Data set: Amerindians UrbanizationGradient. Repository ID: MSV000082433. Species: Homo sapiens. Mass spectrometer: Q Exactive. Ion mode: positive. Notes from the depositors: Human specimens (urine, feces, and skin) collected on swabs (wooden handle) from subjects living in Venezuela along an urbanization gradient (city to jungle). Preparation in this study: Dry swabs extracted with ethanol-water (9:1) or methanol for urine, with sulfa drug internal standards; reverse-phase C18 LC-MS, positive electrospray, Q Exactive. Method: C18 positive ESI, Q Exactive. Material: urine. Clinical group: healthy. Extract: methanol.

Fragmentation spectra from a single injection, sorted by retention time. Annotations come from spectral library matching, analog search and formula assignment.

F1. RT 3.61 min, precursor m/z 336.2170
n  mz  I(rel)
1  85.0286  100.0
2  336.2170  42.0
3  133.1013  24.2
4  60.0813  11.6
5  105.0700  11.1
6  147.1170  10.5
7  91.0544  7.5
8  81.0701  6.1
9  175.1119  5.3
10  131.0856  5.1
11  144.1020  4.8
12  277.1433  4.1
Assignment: Main product ions: 133.1013 C10H13+, 105.0700 C8H9+, 85.0286 C4H5O2+, 60.0813 C3H10N+. The ion is C19H30NO4+. Likely class: Fatty Acyls. Confidence 1.00.

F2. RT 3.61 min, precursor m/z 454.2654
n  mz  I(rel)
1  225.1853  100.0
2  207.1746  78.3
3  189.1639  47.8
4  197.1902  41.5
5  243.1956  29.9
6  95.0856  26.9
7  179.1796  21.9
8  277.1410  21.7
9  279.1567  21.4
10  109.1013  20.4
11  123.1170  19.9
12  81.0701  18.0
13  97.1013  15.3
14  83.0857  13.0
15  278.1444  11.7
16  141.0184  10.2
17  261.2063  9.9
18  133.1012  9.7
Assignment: Peaks explained: 225.1853 C14H25O2+, 207.1746 C14H23O+, 197.1902 C13H25O+, 189.1639 C14H21+. Ion C20H40NO10+, likely [M+NH4]+ of C20H36O10; structure open. Likely class: Fatty Acyls. Confidence 0.98.

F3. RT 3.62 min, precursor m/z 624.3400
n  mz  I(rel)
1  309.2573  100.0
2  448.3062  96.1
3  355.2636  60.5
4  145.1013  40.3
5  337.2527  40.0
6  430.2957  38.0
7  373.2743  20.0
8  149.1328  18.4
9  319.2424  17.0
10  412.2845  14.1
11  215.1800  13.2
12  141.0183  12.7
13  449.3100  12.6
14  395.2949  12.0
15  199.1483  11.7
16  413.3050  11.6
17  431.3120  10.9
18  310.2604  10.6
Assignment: Peaks explained: 448.3062 C26H42NO5+, 430.2957 C26H40NO4+, 355.2636 C24H35O2+, 337.2527 C24H33O+, 309.2573 C23H33+, 145.1013 C11H13+. Ion C32H50NO11+, likely [M+H]+ of C32H49NO11; structure open. Likely class: Steroids and steroid derivatives. Confidence 0.94.

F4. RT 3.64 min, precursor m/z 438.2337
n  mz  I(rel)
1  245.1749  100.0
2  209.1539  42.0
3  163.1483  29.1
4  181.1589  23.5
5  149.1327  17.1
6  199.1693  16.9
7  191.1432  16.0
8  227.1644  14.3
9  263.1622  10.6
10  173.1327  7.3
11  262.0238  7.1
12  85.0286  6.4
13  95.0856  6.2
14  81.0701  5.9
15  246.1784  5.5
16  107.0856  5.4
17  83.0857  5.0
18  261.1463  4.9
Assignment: Main product ions: 245.1749 C13H25O4+, 209.1539 C13H21O2+. Ion C19H36NO10+, likely [M+NH4]+ of C19H32O10; structure open. Confidence 0.96.

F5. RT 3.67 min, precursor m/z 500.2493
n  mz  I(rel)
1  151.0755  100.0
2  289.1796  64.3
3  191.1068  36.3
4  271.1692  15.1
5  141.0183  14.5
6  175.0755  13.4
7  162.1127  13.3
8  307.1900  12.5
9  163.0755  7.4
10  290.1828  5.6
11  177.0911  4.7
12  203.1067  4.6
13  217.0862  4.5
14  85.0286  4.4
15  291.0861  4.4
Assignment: Peaks explained: 289.1796 C18H25O3+, 271.1692 C18H23O2+, 191.1068 C12H15O2+, 175.0755 C11H11O2+, 151.0755 C9H11O2+, 141.0183 C6H5O4+. Ion C24H38NO10+, likely [M+NH4]+ of C24H34O10; structure open. Confidence 0.99.

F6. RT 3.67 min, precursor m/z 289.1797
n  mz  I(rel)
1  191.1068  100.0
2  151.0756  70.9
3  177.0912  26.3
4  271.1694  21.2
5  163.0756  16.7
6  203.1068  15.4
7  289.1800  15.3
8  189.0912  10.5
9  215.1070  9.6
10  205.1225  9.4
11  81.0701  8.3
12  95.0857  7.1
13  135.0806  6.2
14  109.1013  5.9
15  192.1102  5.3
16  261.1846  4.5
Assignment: Peaks explained: 191.1068 C12H15O2+, 151.0756 C9H11O2+. The ion is C18H25O3+. Confidence 0.99.

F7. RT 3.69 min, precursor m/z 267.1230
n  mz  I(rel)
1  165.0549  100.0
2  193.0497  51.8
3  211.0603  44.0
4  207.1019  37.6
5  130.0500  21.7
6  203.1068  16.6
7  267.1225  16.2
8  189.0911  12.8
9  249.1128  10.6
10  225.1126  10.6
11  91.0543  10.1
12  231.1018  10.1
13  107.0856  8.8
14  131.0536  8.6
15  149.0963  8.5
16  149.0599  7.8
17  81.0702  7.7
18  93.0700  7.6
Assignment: Main product ions: 211.0603 C10H11O5+, 207.1019 C12H15O3+, 193.0497 C10H9O4+, 165.0549 C9H9O3+. The ion is C14H19O5+. Confidence 1.00.

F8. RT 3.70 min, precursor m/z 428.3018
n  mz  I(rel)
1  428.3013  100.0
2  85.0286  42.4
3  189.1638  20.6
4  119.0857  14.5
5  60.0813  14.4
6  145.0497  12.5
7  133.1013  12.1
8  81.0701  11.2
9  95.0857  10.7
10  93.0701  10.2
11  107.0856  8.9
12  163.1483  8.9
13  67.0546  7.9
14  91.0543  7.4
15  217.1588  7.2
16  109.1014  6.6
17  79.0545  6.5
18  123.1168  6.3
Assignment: Fragments are those of a acylcarnitine. Mass fits CAR 16:2;O2, C23H41NO6, as [M+H]+.

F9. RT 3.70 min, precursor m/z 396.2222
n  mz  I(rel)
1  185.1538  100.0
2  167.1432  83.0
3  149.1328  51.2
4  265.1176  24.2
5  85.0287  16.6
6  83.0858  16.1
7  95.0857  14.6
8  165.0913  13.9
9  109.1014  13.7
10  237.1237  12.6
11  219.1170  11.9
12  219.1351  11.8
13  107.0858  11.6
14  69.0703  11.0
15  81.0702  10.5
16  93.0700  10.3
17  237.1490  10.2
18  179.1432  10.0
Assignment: Main product ions: 185.1538 C11H21O2+, 167.1432 C11H19O+, 149.1328 C11H17+, 85.0287 C4H5O2+. Ion C17H34NO9+, likely [M+NH4]+ of C17H30O9; structure open. Confidence 0.94.

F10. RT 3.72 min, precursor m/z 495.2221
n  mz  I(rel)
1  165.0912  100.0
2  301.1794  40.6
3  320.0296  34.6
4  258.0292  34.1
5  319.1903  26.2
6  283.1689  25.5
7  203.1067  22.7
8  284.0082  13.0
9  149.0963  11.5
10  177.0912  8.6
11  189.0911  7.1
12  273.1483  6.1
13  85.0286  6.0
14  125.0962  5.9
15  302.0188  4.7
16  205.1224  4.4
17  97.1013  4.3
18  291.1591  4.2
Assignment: Main product ions: 319.1903 C19H27O4+, 301.1794 C19H25O3+, 283.1689 C19H23O2+, 165.0912 C10H13O2+. The ion is C25H35O10+. Confidence 0.94.

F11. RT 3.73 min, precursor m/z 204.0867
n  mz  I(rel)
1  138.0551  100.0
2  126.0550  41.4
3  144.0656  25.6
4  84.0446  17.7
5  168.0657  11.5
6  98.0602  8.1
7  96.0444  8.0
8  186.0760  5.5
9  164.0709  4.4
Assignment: Fragment formulas: 138.0551 C7H8NO2+, 126.0550 C6H8NO2+. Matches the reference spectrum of N-acetylglucosamine. Formula C8H15NO6, ion [M+H-H2O]+, structure CC(O)=NC1C(O)OC(CO)C(O)C1O. The isomer N-Acetyl-D-Mannosamine (CC(O)=NC(C=O)C(O)C(O)C(O)CO) fits about as well. (Organic oxygen compounds > Organooxygen compounds)

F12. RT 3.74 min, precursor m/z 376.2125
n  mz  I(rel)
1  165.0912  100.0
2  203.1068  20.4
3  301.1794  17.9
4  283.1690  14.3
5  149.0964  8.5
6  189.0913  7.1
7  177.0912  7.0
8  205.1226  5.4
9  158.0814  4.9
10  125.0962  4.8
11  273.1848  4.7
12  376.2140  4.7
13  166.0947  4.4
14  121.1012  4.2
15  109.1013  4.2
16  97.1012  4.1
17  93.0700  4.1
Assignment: Main product ions: 301.1794 C19H25O3+, 283.1690 C19H23O2+, 203.1068 C13H15O2+, 189.0913 C12H13O2+, 165.0912 C10H13O2+, 149.0964 C10H13O+. The ion is C21H30NO5+. Confidence 0.96.

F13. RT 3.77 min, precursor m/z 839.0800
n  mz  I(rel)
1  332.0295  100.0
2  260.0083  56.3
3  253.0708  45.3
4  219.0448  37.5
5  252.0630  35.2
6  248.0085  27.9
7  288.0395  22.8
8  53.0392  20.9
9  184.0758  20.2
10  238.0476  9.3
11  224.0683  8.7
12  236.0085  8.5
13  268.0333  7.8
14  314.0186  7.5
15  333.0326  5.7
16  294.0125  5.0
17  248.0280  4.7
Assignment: No annotation.

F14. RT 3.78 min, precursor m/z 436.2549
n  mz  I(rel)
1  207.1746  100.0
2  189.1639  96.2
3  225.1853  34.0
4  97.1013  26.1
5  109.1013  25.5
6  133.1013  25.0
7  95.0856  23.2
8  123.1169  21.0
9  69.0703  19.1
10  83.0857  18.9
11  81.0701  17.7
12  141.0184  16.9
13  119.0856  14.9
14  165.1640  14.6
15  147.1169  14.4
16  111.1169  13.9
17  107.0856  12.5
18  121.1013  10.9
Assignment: Peaks explained: 225.1853 C14H25O2+, 207.1746 C14H23O+, 189.1639 C14H21+, 97.1013 C7H13+. Ion C20H38NO9+, likely [M+NH4]+ of C20H34O9; structure open. Confidence 0.95.

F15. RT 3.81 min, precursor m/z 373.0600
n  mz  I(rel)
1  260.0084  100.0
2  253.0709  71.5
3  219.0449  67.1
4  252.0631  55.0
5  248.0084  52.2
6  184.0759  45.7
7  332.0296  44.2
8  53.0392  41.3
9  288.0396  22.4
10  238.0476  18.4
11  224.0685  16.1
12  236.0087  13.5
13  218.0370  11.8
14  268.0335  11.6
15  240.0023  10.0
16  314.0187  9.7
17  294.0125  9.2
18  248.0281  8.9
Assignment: No confident match or formula.

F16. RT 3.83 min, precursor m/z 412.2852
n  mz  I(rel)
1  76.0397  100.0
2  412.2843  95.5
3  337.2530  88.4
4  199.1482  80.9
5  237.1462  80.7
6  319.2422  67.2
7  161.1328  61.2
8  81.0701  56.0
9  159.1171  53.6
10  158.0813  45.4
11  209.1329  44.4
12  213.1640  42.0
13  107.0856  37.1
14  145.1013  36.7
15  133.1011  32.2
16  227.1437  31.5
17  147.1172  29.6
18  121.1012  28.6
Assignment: Main product ions: 337.2530 C24H33O+, 76.0397 C2H6NO2+. Level 3: related to the [M+H-2H2O]+ ion of Glycoursodeoxycholic acid, CC(CCC(=O)NCC(=O)O)C1CCC2C3C(O)CC4CC(O)CCC4(C)C3CCC12C, with -H2 (-2.0157 Da). 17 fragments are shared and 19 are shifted. Ion formula C26H38NO3+. Treat the relationship as a lead only.

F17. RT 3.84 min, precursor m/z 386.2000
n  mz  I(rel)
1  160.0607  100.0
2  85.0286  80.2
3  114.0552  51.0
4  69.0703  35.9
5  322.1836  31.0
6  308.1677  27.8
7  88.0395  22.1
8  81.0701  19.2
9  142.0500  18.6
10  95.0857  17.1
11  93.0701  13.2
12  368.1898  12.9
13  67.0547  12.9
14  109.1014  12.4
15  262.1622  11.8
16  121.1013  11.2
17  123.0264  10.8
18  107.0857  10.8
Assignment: Peaks explained: 160.0607 C6H10NO4+, 114.0552 C5H8NO2+, 85.0286 C4H5O2+. Best ion formula, uncertain: C19H32NO5S+. Confidence 0.81.

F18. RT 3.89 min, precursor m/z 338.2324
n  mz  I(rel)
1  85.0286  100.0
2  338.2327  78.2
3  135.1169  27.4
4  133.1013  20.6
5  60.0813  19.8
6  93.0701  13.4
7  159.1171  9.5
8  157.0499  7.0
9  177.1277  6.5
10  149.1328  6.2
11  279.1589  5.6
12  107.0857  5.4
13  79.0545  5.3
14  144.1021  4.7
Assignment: Fragments: 135.1169 C10H15+, 85.0286 C4H5O2+. acylcarnitine; CAR 12:3; C19H31NO4; [M+H]+. Double-bond position and branching are not determined.

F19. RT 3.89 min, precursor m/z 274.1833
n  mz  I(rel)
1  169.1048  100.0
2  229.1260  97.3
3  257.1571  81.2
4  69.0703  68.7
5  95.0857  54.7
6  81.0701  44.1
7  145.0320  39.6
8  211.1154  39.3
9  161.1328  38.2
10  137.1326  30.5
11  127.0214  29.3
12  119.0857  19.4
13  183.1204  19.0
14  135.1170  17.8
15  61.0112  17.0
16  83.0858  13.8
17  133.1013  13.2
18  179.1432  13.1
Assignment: Main product ions: 229.1260 C12H21O2S+, 169.1048 C10H17S+. The ion is C14H28NO2S+. Confidence 0.93.

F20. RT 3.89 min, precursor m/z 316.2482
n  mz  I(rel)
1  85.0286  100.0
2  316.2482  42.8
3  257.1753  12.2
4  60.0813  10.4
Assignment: Assigned ions: 257.1753 C14H25O4+, 85.0286 C4H5O2+, 60.0813 C3H10N+. [M+H]+ of CAR 10:0, C17H33NO4; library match, given at the level the spectrum supports. (acylcarnitine)

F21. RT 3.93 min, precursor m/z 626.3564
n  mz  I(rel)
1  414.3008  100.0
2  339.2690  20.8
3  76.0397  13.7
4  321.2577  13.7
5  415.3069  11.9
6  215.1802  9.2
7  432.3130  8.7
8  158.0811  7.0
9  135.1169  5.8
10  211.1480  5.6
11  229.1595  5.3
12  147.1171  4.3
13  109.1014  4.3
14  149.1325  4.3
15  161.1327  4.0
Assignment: Fragments: 414.3008 C26H40NO3+, 339.2690 C24H35O+. Ion C32H52NO11+, likely [M+H]+ of C32H51NO11; structure open. Likely class: Steroids and steroid derivatives. Confidence 0.97.
Candidates for C32H51NO11 [M+H]+, with the chance of each: Glycochenodeoxycholic acid 3-glucuronide, CC(CCC(=O)NCC(=O)O)C1CCC2C3C(O)CC4CC(OC5OC(C(=O)O)C(O)C(O)C5O)CCC4(C)C3CCC12C, p=0.17; CC(CCC(=O)NCC(=O)O)C1CCC2C3CCC4CC(OC5OC(C(=O)O)C(O)C(O)C5O)CCC4(C)C3CC(O)C12C (in silico), p=0.12; not listed, p=0.71

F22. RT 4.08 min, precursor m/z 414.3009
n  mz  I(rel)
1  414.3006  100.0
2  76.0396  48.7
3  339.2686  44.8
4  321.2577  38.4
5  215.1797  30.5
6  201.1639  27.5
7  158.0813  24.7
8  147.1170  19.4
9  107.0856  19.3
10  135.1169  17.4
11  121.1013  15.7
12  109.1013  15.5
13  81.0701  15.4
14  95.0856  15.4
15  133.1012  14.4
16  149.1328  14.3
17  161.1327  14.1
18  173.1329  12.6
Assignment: Fragments: 339.2686 C24H35O+, 321.2577 C24H33+, 76.0396 C2H6NO2+. The ion is C26H40NO3+. Likely class: Steroids and steroid derivatives. Confidence 1.00.

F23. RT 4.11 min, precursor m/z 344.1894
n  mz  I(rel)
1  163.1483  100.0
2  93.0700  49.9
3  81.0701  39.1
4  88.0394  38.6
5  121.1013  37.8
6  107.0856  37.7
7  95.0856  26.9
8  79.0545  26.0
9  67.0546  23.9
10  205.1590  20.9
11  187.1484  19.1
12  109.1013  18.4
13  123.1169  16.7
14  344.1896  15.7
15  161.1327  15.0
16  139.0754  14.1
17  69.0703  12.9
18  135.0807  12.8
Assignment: Assigned ions: 163.1483 C12H19+, 93.0700 C7H9+, 88.0394 C3H6NO2+, 81.0701 C6H9+. Best ion formula, uncertain: C17H30NO4S+. Confidence 0.88.

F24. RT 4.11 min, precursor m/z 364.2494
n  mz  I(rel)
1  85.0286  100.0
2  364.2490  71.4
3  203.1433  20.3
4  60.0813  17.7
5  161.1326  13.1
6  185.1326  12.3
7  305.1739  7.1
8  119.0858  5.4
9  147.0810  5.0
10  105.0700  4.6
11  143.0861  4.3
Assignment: Fragment formulas: 203.1433 C14H19O+, 161.1326 C12H17+, 85.0286 C4H5O2+, 60.0813 C3H10N+. [M+H]+ of CAR 14:4, C21H33NO4 (rule-based lipid annotation). Double-bond position and branching are not determined.

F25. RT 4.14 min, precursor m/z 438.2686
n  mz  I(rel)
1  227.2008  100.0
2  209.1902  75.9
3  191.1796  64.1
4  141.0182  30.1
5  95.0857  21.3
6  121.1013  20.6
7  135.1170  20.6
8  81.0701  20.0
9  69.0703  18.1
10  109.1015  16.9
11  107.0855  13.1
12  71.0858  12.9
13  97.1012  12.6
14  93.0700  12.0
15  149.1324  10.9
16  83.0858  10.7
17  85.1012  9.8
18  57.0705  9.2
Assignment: Fragment formulas: 227.2008 C14H27O2+, 209.1902 C14H25O+, 191.1796 C14H23+, 141.0182 C6H5O4+. Ion C20H40NO9+, likely [M+NH4]+ of C20H36O9; structure open. Likely class: Fatty Acyls. Confidence 0.99.

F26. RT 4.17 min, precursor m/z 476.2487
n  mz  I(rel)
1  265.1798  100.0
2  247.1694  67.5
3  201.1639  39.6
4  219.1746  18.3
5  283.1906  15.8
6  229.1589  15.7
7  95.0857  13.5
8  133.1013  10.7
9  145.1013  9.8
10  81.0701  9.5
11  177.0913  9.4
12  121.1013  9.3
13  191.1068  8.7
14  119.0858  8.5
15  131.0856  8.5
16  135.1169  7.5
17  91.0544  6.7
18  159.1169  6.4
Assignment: Peaks explained: 283.1906 C16H27O4+, 265.1798 C16H25O3+, 247.1694 C16H23O2+, 229.1589 C16H21O+, 219.1746 C15H23O+, 201.1639 C15H21+. Ion C22H38NO10+, likely [M+NH4]+ of C22H34O10; structure open. Confidence 0.98.

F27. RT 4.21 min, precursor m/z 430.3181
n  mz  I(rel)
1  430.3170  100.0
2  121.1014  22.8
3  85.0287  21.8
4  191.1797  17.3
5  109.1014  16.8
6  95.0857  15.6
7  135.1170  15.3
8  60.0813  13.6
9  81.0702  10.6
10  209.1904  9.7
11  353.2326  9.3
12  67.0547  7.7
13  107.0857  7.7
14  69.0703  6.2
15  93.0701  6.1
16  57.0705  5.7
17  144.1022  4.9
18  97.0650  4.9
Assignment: Fragments: 121.1014 C9H13+, 85.0287 C4H5O2+. Level 3: CAR 16:1;O2 | C23H43NO6 | [M+H]+. Only the carbons, unsaturation and extra oxygens of the chain are known.

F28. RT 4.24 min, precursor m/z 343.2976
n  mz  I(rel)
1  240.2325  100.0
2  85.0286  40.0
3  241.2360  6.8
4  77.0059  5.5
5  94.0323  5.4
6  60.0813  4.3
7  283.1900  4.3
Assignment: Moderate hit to Lauramidopropyl betaine, CCCCCCCCCCCC(=O)NCCC[N+](C)(C)CC(=O)O; C19H39N2O3 as [M]+. The formula is firmer than the structure. The spectrum does not place double bonds or branches. Compound class: Organic acids and derivatives / Carboxylic acids and derivatives.

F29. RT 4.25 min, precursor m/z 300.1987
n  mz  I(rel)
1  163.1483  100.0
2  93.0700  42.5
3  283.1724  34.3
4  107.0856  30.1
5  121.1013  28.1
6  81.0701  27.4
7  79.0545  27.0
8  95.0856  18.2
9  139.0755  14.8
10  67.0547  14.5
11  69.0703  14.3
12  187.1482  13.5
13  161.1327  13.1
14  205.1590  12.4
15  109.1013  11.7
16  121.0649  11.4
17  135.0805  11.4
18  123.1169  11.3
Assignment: Fragments: 163.1483 C12H19+, 93.0700 C7H9+. The ion is C16H30NO2S+. Confidence 0.93.
